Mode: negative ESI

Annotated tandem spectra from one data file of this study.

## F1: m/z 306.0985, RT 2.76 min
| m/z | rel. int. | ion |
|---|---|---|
| 220.0975 | 12 | C12H14NO3- (loss of C3H2O3) |
| 262.1080 | 100 | C14H16NO4- (loss of CO2) |
| 306.0994 | 21 | precursor |
ID: Ion C15H16NO6-, likely [M-H]- of C15H17NO6; structure open. Confidence 0.93.
Possible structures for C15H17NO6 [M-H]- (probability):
- 22% CCC1(O)C(=O)OCc2c1cc1n(c2=O)CCC12OCCO2
- 78% other

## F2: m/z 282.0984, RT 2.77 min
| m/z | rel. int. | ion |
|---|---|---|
| 72.0092 | 28 | C2H2NO2- |
| 122.0614 | 58 | C7H8NO- |
| 148.0770 | 38 | C9H10NO- |
| 166.0875 | 36 | C9H12NO2- |
| 176.0719 | 32 | C10H10NO2- |
| 194.1006 | 24 |  |
| 202.0788 | 25 |  |
| 220.0981 | 31 | C12H14NO3- (loss of CH2O3) |
| 238.1266 | 25 |  |
| 282.0968 | 100 | precursor |
ID: Ion C13H16NO6-, likely [M-H]- of C13H17NO6; structure open. Confidence 0.93.

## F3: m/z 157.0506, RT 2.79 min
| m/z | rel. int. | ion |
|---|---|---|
| 69.0347 | 8 | C4H5O- (loss of C3H4O3) |
| 113.0610 | 100 | C6H9O2- (loss of CO2) |
| 157.0508 | 73 | precursor |
ID: Ion C7H9O4-, likely [M-H]- of C7H10O4; structure open. Confidence 0.99.
Possible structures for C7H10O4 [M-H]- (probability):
- 10% 4,5-dimethyl-2-oxooxolane-3-carboxylic acid, CC1OC(=O)C(C(=O)O)C1C
- 5% 2,3-dimethyl-5-oxooxolane-3-carboxylic acid, CC1OC(=O)CC1(C)C(=O)O
- 5% 2,4-dimethyl-5-oxotetrahydrofuran-3-carboxylic acid, CC1OC(=O)C(C)C1C(=O)O
- 3% 3,5-dimethyl-2-oxooxolane-3-carboxylic acid, CC1CC(C)(C(=O)O)C(=O)O1
- 77% other

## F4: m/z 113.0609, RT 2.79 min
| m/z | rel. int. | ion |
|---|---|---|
| 41.9986 | 18 |  |
| 44.9983 | 29 | CHO2- (loss of C5H8) |
| 57.0346 | 6 | C3H5O- (loss of C3H4O) |
| 69.0347 | 7 | C4H5O- (loss of C2H4O) |
| 85.0296 | 30 | C4H5O2- (loss of C2H4) |
| 113.0610 | 100 | precursor |
ID: Ion C6H9O2-, likely [M-H]- of C6H10O2; structure open. Confidence 0.95.
Possible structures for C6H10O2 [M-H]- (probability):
- 29% 2-Hexenoic acid, CCCC=CC(=O)O
- 16% Cyclopentanecarboxylic acid, O=C(O)C1CCCC1
- 5% 1-methylcyclobutane-1-carboxylic acid, CC1(C(=O)O)CCC1
- 4% 4-Methyl-2-pentenoic acid, CC(C)C=CC(=O)O
- 46% other

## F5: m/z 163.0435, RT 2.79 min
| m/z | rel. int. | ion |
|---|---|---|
| 46.9961 | 54 | CH3S- |
| 57.0346 | 8 | C3H5O- |
| 91.0553 | 16 |  |
| 115.0400 | 4 | C5H7O3- (loss of CH4S) |
| 163.0436 | 100 | precursor |
ID: Ion C6H11O3S-, likely [M-H]- of C6H12O3S; structure open. Confidence 0.99.
